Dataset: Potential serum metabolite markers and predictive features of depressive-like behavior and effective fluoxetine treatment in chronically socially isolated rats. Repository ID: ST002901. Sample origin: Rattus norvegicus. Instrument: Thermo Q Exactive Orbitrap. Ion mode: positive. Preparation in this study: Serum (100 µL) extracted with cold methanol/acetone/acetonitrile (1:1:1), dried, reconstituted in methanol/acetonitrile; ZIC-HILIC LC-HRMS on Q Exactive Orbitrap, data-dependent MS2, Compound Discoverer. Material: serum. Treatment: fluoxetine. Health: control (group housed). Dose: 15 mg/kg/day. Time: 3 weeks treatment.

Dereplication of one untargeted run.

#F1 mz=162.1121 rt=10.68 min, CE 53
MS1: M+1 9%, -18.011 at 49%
57.0339 / 9 C3H5O+
58.0656 / 19 C3H8N+
59.0734 / 7
60.0812 / 39 C3H10N+
85.0286 / 24 C4H5O2+ (loss of C3H11NO)
86.9075 / 2
87.9107 / 3
91.9501 / 3
102.0915 / 19 C5H12NO+ (loss of C2H4O2)
103.0392 / 31 C4H7O3+ (loss of C3H9N)
162.1130 / 100 precursor
What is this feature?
The ion is C7H16NO3+. Likely class: Organonitrogen compounds. (p = 1.00)

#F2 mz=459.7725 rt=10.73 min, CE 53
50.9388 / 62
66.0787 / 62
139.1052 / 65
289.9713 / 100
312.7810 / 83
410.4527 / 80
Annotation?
Not annotated.

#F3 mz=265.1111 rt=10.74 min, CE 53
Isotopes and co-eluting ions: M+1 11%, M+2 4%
54.0343 / 23 C3H4N+
81.0450 / 73 C4H5N2+
82.0481 / 26
113.0296 / 24
114.0332 / 25
122.0716 / 100 C6H8N3+
123.0752 / 88
129.1094 / 7
139.8181 / 9
144.0482 / 33 C6H10NOS+
145.0517 / 28 C7H5N4+
158.8665 / 10
237.1200 / 8
Which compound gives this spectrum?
The ion is C12H17N4OS+. Likely class: Diazines. (p = 0.99)

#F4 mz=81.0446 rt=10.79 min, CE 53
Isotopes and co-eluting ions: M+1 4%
53.9980 / 16
54.0344 / 100 C3H4N+ (loss of HCN)
81.0450 / 43 precursor
What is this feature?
The ion is C4H5N2+. Possibly formed in the source. (p = 0.99)

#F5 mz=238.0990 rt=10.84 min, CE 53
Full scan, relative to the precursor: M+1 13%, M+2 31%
89.0388 / 10 C7H5+
115.0546 / 9 C9H7+
116.0624 / 8
125.0157 / 100 C7H6Cl+ chlorobenzyl
128.0624 / 10 C10H8+•
129.0702 / 7 C10H9+
153.0703 / 4
163.0315 / 6 C10H8Cl+ (loss of C3H9NO)
179.0625 / 8
207.0576 / 6
220.0892 / 9
238.0999 / 20 precursor
Annotation?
[M+H]+, C13H16ClNO, CNC1(c2ccccc2Cl)CCCCC1=O, Ketamine [level 2]

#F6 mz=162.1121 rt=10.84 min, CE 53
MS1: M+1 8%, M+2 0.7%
57.0340 / 18 C3H5O+
58.0656 / 41 C3H8N+
59.0381 / 6
59.0735 / 16
60.0812 / 100 C3H10N+
61.0846 / 19
85.0286 / 20 C4H5O2+ (loss of C3H11NO)
86.0320 / 12
87.0327 / 29
102.0916 / 33 C5H12NO+ (loss of C2H4O2)
103.0949 / 10
104.0426 / 16
104.0962 / 10
105.0435 / 83
Annotation?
The ion is C7H16NO3+. Likely class: Organonitrogen compounds. (p = 1.00)

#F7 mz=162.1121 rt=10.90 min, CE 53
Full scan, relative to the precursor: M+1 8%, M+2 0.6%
57.0339 / 15 C3H5O+
58.0655 / 40 C3H8N+
59.0689 / 8
59.0734 / 18
60.0812 / 100 C3H10N+
61.0846 / 21
85.0286 / 21 C4H5O2+ (loss of C3H11NO)
86.0320 / 15
87.0326 / 26
102.0916 / 31 C5H12NO+ (loss of C2H4O2)
103.0948 / 8
104.0427 / 23
104.0962 / 13
105.0435 / 89
Best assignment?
The ion is C7H16NO3+. Likely class: Organonitrogen compounds. (p = 1.00)

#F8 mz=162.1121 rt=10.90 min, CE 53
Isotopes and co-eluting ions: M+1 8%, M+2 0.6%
57.0340 / 14 C3H5O+
58.0656 / 39 C3H8N+
59.0690 / 7
59.0734 / 16
60.0812 / 100 C3H10N+
61.0845 / 19
85.0287 / 20 C4H5O2+ (loss of C3H11NO)
86.0320 / 13
87.0327 / 30
102.0916 / 29 C5H12NO+ (loss of C2H4O2)
103.0950 / 7
104.0426 / 21
104.0962 / 13
105.0435 / 83
Identity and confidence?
The ion is C7H16NO3+. Likely class: Organonitrogen compounds. (p = 1.00)
